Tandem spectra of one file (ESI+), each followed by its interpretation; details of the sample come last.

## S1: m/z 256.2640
strong (>30%): 256.2638 [C16H34NO+ precursor]
medium (5-30%): 57.0707 [C4H9+] 88.0763 [C4H10NO+] 102.0918 [C5H12NO+]
weak (<5%): 55.0550 [C4H7+] 69.0706 [C5H9+] 71.0499 [C4H7O+] 71.0862 [C5H11+] 74.0607 [C3H8NO+] 81.0704 [C6H9+] 83.0861 [C6H11+] 85.1018 [C6H13+] 86.0606 [C4H8NO+] 95.0860 [C7H11+] 97.0652 97.1018 [C7H13+] 100.0763 [C5H10NO+] 109.1017 [C8H13+] 116.1074 [C6H14NO+] 130.1228 [C7H16NO+] 144.1384 [C8H18NO+] 145.1014 158.1539 [C9H20NO+] 159.1165 172.1696 [C10H22NO+] 186.1858 199.1484
Annotation: Neutral formula C16H33NO ([M+H]+); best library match Palmitamide, SMILES CCCCCCCCCCCCCCCC(N)=O. Chain isomers are possible. Belongs to Lipids and lipid-like molecules > Fatty Acyls. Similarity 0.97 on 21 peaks. Eluted at 7.1 min.

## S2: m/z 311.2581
strong (>30%): 55.0550 [C4H7+] 57.0342 [C3H5O+] 57.0706 [C4H9+] 69.0705 [C5H9+] 71.0862 [C5H11+] 83.0861 [C6H11+] 97.1016 [C7H13+]
medium (5-30%): 67.0549 [C5H7+] 79.0548 [C6H7+] 81.0704 [C6H9+] 85.1017 [C6H13+] 93.0703 [C7H9+] 95.0860 [C7H11+] 97.0653 [C6H9O+] 98.0968 107.0858 [C8H11+] 109.1015 [C8H13+] 111.1171 [C8H15+] 121.1013 123.1173 [C9H15+] 125.0964 [C8H13O+] 135.1167 159.1171
weak (<5%): 70.0738 83.0497 [C5H7O+] 84.0895 111.0808 [C7H11O+] 119.0857 133.1015 139.1120 [C9H15O+] 147.1168 149.1325 [C11H17+] 161.1327 173.1330 183.1386 199.1484
Annotation: Lipid MG 16:1 (C19H36O4, [M+H-H2O]+), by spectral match. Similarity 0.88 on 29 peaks. Eluted at 7.2 min.

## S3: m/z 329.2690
strong (>30%): 57.0707 [C4H9+] 67.0549 [C5H7+] 69.0705 [C5H9+] 81.0705 [C6H9+] 83.0861 [C6H11+] 93.0704 [C7H9+] 95.0860 [C7H11+] 97.1017 [C7H13+] 107.0859 [C8H11+] 109.1016 [C8H13+] 121.1014 135.1170
medium (5-30%): 55.0550 [C4H7+] 71.0861 [C5H11+] 79.0549 [C6H7+] 85.1019 [C6H13+] 97.0652 [C6H9O+] 105.0702 [C8H9+] 111.0807 [C7H11O+] 111.1170 [C8H15+] 119.0860 [C9H11+] 123.1171 [C9H15+] 125.0965 [C8H13O+] 133.1016 137.1327 [C10H17+] 145.1011 147.1167 149.1327 [C11H17+] 159.1170 161.1328 [C12H17+] 163.1485 [C12H19+] 173.1326 [C13H17+] 175.1480 177.1638 [C13H21+] 189.1640 219.2111 [C16H27+]
Annotation: MG 16:1, C19H36O4, [M+H]+ (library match). (monoacylglycerol). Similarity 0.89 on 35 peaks. Eluted at 7.2 min.

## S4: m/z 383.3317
strong (>30%): 69.0705 [C5H9+] 81.0704 [C6H9+] 93.0703 [C7H9+] 95.0859 [C7H11+] 105.0703 [C8H9+] 107.0858 [C8H11+] 109.1015 [C8H13+] 119.0858 [C9H11+] 121.1014 123.1171 [C9H15+] 133.1012 135.1169 147.1168 149.1325 [C11H17+] 159.1170 161.1325 [C12H17+] 175.1480 [C13H19+] 189.1639 [C14H21+]
medium (5-30%): 57.0706 [C4H9+] 67.0548 [C5H7+] 71.0497 [C4H7O+ (piece *C(=O)C(C)C)] 83.0861 [C6H11+] 97.1015 127.1119 [C8H15O+ (piece *C(C)CCC(=O)C(C)C)] 137.1325 [C10H17+] 145.1012 153.1274 163.1484 [C12H19+] 173.1327 [C13H17+] 187.1480 [C14H19+] 201.1637 [C15H21+] 203.1790 [C15H23+] 215.1795 [C16H23+] 217.1950 229.1948 [C17H25+] 383.3308 [C27H43O+ precursor]
Annotation: Neutral formula C27H44O2 ([M+H-H2O]+); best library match 24-oxocholesterol (LMST01010133), SMILES C(CC(=O)C(C)C)C(C)C1CCC2C3CC=C4CC(O)CCC4(C)C3CCC12C. Eluted at 7.4 min.

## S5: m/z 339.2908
strong (>30%): 55.0552 [C4H7+] 57.0345 [C3H5O+] 57.0709 [C4H9+] 67.0552 [C5H7+] 69.0708 [C5H9+] 81.0708 [C6H9+] 83.0864 [C6H11+] 95.0864 [C7H11+] 97.1020 [C7H13+] 109.1020 [C8H13+] 121.1019
medium (5-30%): 71.0864 [C5H11+] 79.0551 [C6H7+] 85.1021 [C6H13+] 93.0707 [C7H9+] 97.0656 [C6H9O+] 107.0863 [C8H11+] 111.0813 [C7H11O+] 111.1176 [C8H15+] 123.1175 [C9H15+] 125.0967 [C8H13O+] 135.1175 149.1333 [C11H17+] 163.1485 [C12H19+]
weak (<5%): 71.0500 [C4H7O+] 83.0500 [C5H7O+] 85.0658 [C5H9O+] 105.0708 119.0865 133.1016 139.1129 [C9H15O+] 145.1021 147.1176 159.1174 173.1333 265.2541 [C18H33O+]
Annotation: [M+H-H2O]+ of MG 18:1, C21H40O4; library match, given at the level the spectrum supports. Eluted at 7.5 min.

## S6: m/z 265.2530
strong (>30%): 55.0550 [C4H7+] 57.0707 [C4H9+] 67.0549 [C5H7+] 69.0706 [C5H9+] 81.0705 [C6H9+] 83.0861 [C6H11+] 93.0704 [C7H9+] 95.0860 [C7H11+] 97.1017 [C7H13+] 107.0860 [C8H11+] 109.1016 [C8H13+] 121.1015 135.1170
medium (5-30%): 71.0498 [C4H7O+] 71.0862 [C5H11+] 79.0548 [C6H7+] 85.0655 [C5H9O+] 85.1017 [C6H13+] 97.0653 [C6H9O+] 111.0808 [C7H11O+] 111.1172 [C8H15+] 123.1171 [C9H15+] 125.0964 [C8H13O+] 137.1327 [C10H17+] 139.1119 [C9H15O+] 149.1327 [C11H17+] 151.1483 [C11H19+] 153.1275 [C10H17O+] 163.1483 [C12H19+] 165.1639 [C12H21+] 247.2419 [C18H31+] 265.2527 [C18H33O+ precursor]
weak (<5%): 57.0344 [C3H5O+] 99.0809 [C6H11O+] 122.1049 136.1204
Annotation: Lipid FA 18:1 (C18H34O2, [M+H-H2O]+), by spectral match. Compound class: fatty acid. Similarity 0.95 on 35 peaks. Eluted at 7.5 min.

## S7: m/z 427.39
strong (>30%): 69.0705 [C5H9+] 81.0704 [C6H9+] 95.0859 [C7H11+] 107.0858 [C8H11+] 109.1014 [C8H13+] 121.1013 123.1169 [C9H15+] 133.1012 135.1169 137.1324 149.1326 [C11H17+]
medium (5-30%): 83.0860 93.0702 [C7H9+] 96.0892 108.0891 110.1048 119.0856 [C9H11+] 122.1046 124.1202 134.1045 136.1202 138.1358 147.1168 148.1200 150.1359 161.1324 [C12H17+] 162.1357 163.1483 164.1515 175.1483 189.1638 190.1670 191.1798 192.1830 203.1798 [C15H23+] 204.1828
Annotation: C30H50O, [M+H]+: lanosterol or an isomer (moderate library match). CC(C)=CCCC(C)C1CCC2(C)C3=C(CCC12C)C1(C)CCC(O)C(C)(C)C1CC3. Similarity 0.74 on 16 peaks. Eluted at 7.6 min.

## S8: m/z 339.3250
strong (>30%): 55.0549 [C4H7+] 57.0705 [C4H9+] 67.0547 [C5H7+] 69.0704 [C5H9+] 71.0860 [C5H11+] 81.0703 [C6H9+] 83.0859 [C6H11+] 85.1015 [C6H13+] 95.0858 [C7H11+] 97.1014 [C7H13+] 107.0857 [C8H11+] 109.1013 [C8H13+] 121.1012 135.1167 283.0591
medium (5-30%): 63.9753 79.0545 [C6H7+] 85.0650 [C5H9O+] 93.0702 [C7H9+] 97.0650 [C6H9O+] 111.0803 [C7H11O+] 111.1168 [C8H15+] 119.0855 123.1168 [C9H15+] 125.0960 [C8H13O+] 133.1008 137.1319 139.1113 [C9H15O+] 147.1163 149.1322 [C11H17+] 159.1162 163.1479 [C12H19+] 177.1634 187.1473 201.1634 265.0487
Annotation: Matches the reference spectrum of FA 22:1: C22H42O2, ion [M+H]+. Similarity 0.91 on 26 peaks. Eluted at 7.7 min.

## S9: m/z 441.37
strong (>30%): 69.0706 [C5H9+] 81.0705 [C6H9+] 93.0704 [C7H9+] 95.0860 [C7H11+] 107.0859 [C8H11+] 109.1015 [C8H13+] 119.0858 [C9H11+] 121.1015 123.1171 [C9H15+] 133.1012 135.1171 147.1170 149.1326 [C11H17+] 161.1324 [C12H17+] 175.1483 [C13H19+] 177.1637 [C13H21+] 189.1636 [C14H21+] 203.1796 [C15H23+] 219.1746 [C15H23O+]
medium (5-30%): 55.0549 67.0549 [C5H7+] 83.0862 [C6H11+] 105.0700 [C8H9+] 111.1171 125.0963 [C8H13O+] 137.1324 [C10H17+] 145.1011 159.1167 163.1485 [C12H19+] 173.1327 [C13H17+] 187.1483 [C14H19+] 191.1796 [C14H23+] 201.1639 [C15H21+] 204.1827 215.1790 [C16H23+] 217.1954 [C16H25+]
Annotation: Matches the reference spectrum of 22-Hydoxy-2-hopen-1-one. Formula C30H48O2, ion [M+H]+, structure CC(C)(O)C1CCC2(C)C1CCC1(C)C2CCC2C3(C)C(=O)C=CC(C)(C)C3CCC21C. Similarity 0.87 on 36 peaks. Eluted at 7.8 min.

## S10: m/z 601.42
strong (>30%): 81.0707 93.0706 [C7H9+] 95.0498 95.0862 [C7H11+] 105.0706 [C8H9+] 107.0862 [C8H11+] 109.1018 [C8H13+] 119.0861 [C9H11+] 121.1018 131.0861 [C10H11+] 133.1017 143.0861 [C11H11+] 145.1018 157.1017 [C12H13+] 159.1174 171.1175 [C13H15+] 185.1332 [C14H17+]
medium (5-30%): 57.0709 67.0550 69.0707 79.0550 83.0500 91.0551 109.0656 123.0812 125.0602 135.1173 147.1175 163.1123 169.1016 [C13H13+] 173.1333 [C13H17+] 183.1174 [C14H15+] 195.1177 [C15H15+] 197.1329 [C15H17+] 209.1332 [C16H17+] 211.1494 [C16H19+]
Annotation: C40H56O4, [M+H]+: Nostoxanthin or an isomer (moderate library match). CC(C=CC=C(C)C=CC1=C(C)CC(O)C(O)C1(C)C)=CC=CC=C(C)C=CC=C(C)C=CC1=C(C)CC(O)C(O)C1(C)C. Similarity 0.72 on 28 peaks. Eluted at 7.9 min.

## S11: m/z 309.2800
strong (>30%): 57.0708 69.0708 71.0864 81.0707 [C6H9+] 83.0863 [C6H11+] 95.0863 [C7H11+] 97.1020 [C7H13+] 109.1019 [C8H13+] 123.1174 [C9H15+]
medium (5-30%): 55.0552 67.0551 [C5H7+] 85.1020 [C6H13+] 93.0705 [C7H9+] 97.0657 [C6H9O+] 105.0704 [C8H9+] 107.0862 [C8H11+] 109.0654 [C7H9O+] 111.0811 [C7H11O+] 111.1174 [C8H15+] 119.0864 [C9H11+] 121.1018 123.0810 [C8H11O+] 133.1017 135.1174 137.0962 [C9H13O+] 137.1330 [C10H17+] 147.1171 149.1331 [C11H17+] 151.1123 [C10H15O+] 151.1484 [C11H19+] 161.1333 [C12H17+] 165.1645
weak (<5%): 95.0498 113.0601 125.1331 165.1281
Annotation: Level 3: C20H36O2 | [M+H]+ | FA 20:2 or isomer. The chain is known only by its carbons and double bonds. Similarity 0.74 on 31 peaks. Eluted at 7.9 min.

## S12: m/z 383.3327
strong (>30%): 69.0707 [C5H9+] 81.0707 [C6H9+] 93.0706 [C7H9+] 95.0863 [C7H11+] 105.0706 [C8H9+] 107.0862 [C8H11+] 109.1019 [C8H13+] 121.1019 123.1175 [C9H15+] 133.1018 135.1174 147.1173 149.1331 [C11H17+] 161.1330 [C12H17+] 173.1333 [C13H17+] 175.1490 [C13H19+] 383.3325 [C27H43O+ precursor]
medium (5-30%): 67.0551 [C5H7+] 83.0863 [C6H11+] 85.0656 119.0862 [C9H11+] 137.1331 [C10H17+] 145.1017 159.1175 163.1485 [C12H19+] 177.1644 [C13H21+] 185.1330 [C14H17+] 187.1488 [C14H19+] 189.1644 [C14H21+] 201.1645 [C15H21+] 203.1805 [C15H23+] 213.1646 [C16H21+] 215.1798 [C16H23+] 227.1806 229.1959 [C17H25+] 365.3215 [C27H41+]
Annotation: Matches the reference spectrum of 24-oxocholesterol (LMST01010133). Formula C27H44O2, ion [M+H-H2O]+, structure CC(C)C(=O)CCC(C)C1CCC2C3CC=C4CC(O)CCC4(C)C3CCC12C. Eluted at 8.0 min.

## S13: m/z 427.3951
strong (>30%): 81.0707 [C6H9+] 95.0863 [C7H11+] 107.0862 [C8H11+] 109.1019 [C8H13+] 121.1018 123.1174 [C9H15+] 135.1174 149.1330 [C11H17+]
medium (5-30%): 55.0551 57.0708 64.0151 67.0550 69.0707 [C5H9+] 83.0863 85.0656 93.0707 [C7H9+] 96.0896 97.1018 105.0707 119.0862 133.1017 137.1329 [C10H17+] 145.1019 147.1175 159.1170 161.1329 [C12H17+] 163.1487 175.1486 177.1643 179.1435 187.1483 189.1646 191.1803 [C14H23+] 201.1648 203.1805 [C15H23+] 215.1812
Annotation: C30H50O, [M+H]+: lanosterol or an isomer (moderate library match). C(CC=C(C)C)C(C)C1CCC2(C)C3=C(CCC12C)C1(C)CCC(O)C(C)(C)C1CC3. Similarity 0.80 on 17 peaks. Eluted at 8.0 min.

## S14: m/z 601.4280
strong (>30%): 81.0707 93.0706 [C7H9+] 95.0863 [C7H11+] 105.0706 [C8H9+] 107.0863 [C8H11+] 109.1018 [C8H13+] 119.0862 [C9H11+] 121.1019 131.0861 [C10H11+] 133.1018 135.1174 143.0862 [C11H11+] 145.1017 147.1174 157.1018 [C12H13+] 159.1174 171.1175 [C13H15+] 173.1331 [C13H17+]
medium (5-30%): 67.0551 69.0708 79.0552 83.0863 91.0549 95.0500 123.0812 169.1017 [C13H13+] 175.1488 [C13H19+] 183.1176 [C14H15+] 185.1331 [C14H17+] 187.1485 [C14H19+] 195.1180 [C15H15+] 197.1334 [C15H17+] 199.1489 [C15H19+] 209.1335 [C16H17+] 211.1491 [C16H19+] 223.1476 [C17H19+]
Annotation: C40H56O4, [M+H]+: Nostoxanthin or an isomer (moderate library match). CC(C=CC=C(C)C=CC1=C(C)CC(O)C(O)C1(C)C)=CC=CC=C(C)C=CC=C(C)C=CC1=C(C)CC(O)C(O)C1(C)C. (Prenol lipids). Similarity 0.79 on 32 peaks. Eluted at 8.1 min.

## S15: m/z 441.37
strong (>30%): 441.3711 [C30H49O2+ precursor]
medium (5-30%): 69.0702 [C5H9+] 81.0701 [C6H9+] 95.0856 [C7H11+] 107.0854 [C8H11+] 109.1011 [C8H13+] 119.0853 [C9H11+] 121.1008 123.1165 [C9H15+] 133.1009 135.1163 147.1164 149.0956 [C10H13O+] 149.1319 [C11H17+] 189.1630 [C14H21+] 191.1784 [C14H23+] 233.1888 [C16H25O+] 235.1684 [C15H23O2+] 287.2354 [C20H31O+] 301.2516
weak (<5%): 83.0858 [C6H11+] 93.0700 [C7H9+] 105.0695 [C8H9+] 135.0800 [C9H11O+] 137.1319 [C10H17+] 151.1110 159.1167 161.1317 [C12H17+] 163.1474 [C12H19+] 175.1478 [C13H19+] 177.1626 187.1471 [C14H19+] 201.1626 205.1943 215.1785 [C16H23+] 423.3624 [C30H47O+]
Annotation: [M+H]+, C30H48O2, CC1CCC2(C)CCC3(C)C(=CC(=O)C4C5(C)CCC(O)C(C)(C)C5CCC43C)C2C1C, 11-oxo-alpha-amyrin [level 2]. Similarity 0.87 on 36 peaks. Eluted at 8.2 min.

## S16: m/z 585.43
strong (>30%): 81.0705 93.0704 [C7H9+] 95.0860 [C7H11+] 105.0703 [C8H9+] 107.0860 [C8H11+] 109.1015 [C8H13+] 119.0858 [C9H11+] 121.1015 131.0857 [C10H11+] 133.1014 143.0857 [C11H11+] 145.1013 147.1169 157.1014 [C12H13+] 159.1170 167.1069 171.1171 [C13H15+] 173.1326 [C13H17+] 197.1327 [C15H17+]
medium (5-30%): 67.0549 69.0706 79.0548 91.0547 95.0498 97.0654 123.0807 [C8H11O+] 135.1171 160.0887 169.1012 [C13H13+] 175.1486 [C13H19+] 183.1171 [C14H15+] 185.1326 [C14H17+] 195.1172 [C15H15+] 209.1330 [C16H17+] 211.1481 [C16H19+] 223.1479 [C17H19+]
Annotation: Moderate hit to Antheraxanthin, CC(C=CC=C(C)C=CC1=C(C)CC(O)CC1(C)C)=CC=CC=C(C)C=CC=C(C)C=CC12OC1(C)CC(O)CC2(C)C; C40H56O3 as [M+H]+. The formula is firmer than the structure. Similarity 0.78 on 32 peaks. Eluted at 8.4 min.

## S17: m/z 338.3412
strong (>30%): 55.0549 [C4H7+] 57.0706 [C4H9+] 69.0705 [C5H9+] 71.0862 [C5H11+] 81.0704 [C6H9+] 83.0861 [C6H11+] 85.1017 [C6H13+] 95.0860 [C7H11+] 97.1016 [C7H13+] 109.1015 [C8H13+] 111.1171 [C8H15+] 121.1014 135.1167
medium (5-30%): 65.9706 67.0548 [C5H7+] 71.0496 79.0547 86.0605 [C4H8NO+] 93.0704 [C7H9+] 97.0653 [C6H9O+] 100.0760 [C5H10NO+] 107.0859 [C8H11+] 111.0807 [C7H11O+] 114.0917 [C6H12NO+] 123.1170 [C9H15+] 125.0962 [C8H13O+] 125.1327 [C9H17+] 128.1069 [C7H14NO+] 139.1116 [C9H15O+] 149.1323 [C11H17+] 163.1478 [C12H19+] 177.1642 303.3029 338.3412 [C22H44NO+ precursor]
weak (<5%): 72.0812 142.1224
Annotation: Lipid FA 22:1 amide (C22H43NO, [M+H]+), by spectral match. Class: fatty acid amide. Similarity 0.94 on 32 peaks. Eluted at 8.5 min.

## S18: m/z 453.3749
strong (>30%): 81.0708 [C6H9+] 89.0606 95.0863 [C7H11+] 107.0862 [C8H11+] 109.1019 [C8H13+] 119.0862 [C9H11+] 121.1019 123.1177 [C9H15+] 133.1017 135.1174 147.1175 161.1330 [C12H17+] 189.1646 [C14H21+]
medium (5-30%): 57.0708 [C4H9+] 69.0709 [C5H9+] 83.0864 [C6H11+] 93.0708 [C7H9+] 97.1020 [C7H13+] 105.0705 [C8H9+] 111.1176 137.1330 [C10H17+] 149.1329 [C11H17+] 159.1178 163.1490 [C12H19+] 173.1326 [C13H17+] 175.1492 [C13H19+] 177.1644 [C13H21+] 187.0377 187.1499 191.1811 [C14H23+] 201.1650 [C15H21+] 203.1803 [C15H23+] 215.1807 [C16H23+] 217.1971 243.2116 [C18H27+] 245.2274 [C18H29+]
Annotation: [M+H-H2O]+, C31H50O3, COC(=O)C1(C)CCC2(C)CCC3(C)C(=CCC4C5(C)CCC(O)C(C)(C)C5CCC43C)C2C1, Katonic acid methyl ester [level 2]. Eluted at 8.8 min.

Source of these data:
Sample origin: Euphorbiaceae
Mass spectrometer: Q-Exactive Plus
Preparation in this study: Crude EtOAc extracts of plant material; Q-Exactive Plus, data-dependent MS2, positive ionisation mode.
Run details: extract: ethyl acetate; method: Q-Exactive Plus, ddMS2, positive mode; material: plant crude extract; setting: New Caledonia
Dataset: New Caledonian Euphorbiaceae part1
Tags: euphorbiaceae, new-caledonia
Repository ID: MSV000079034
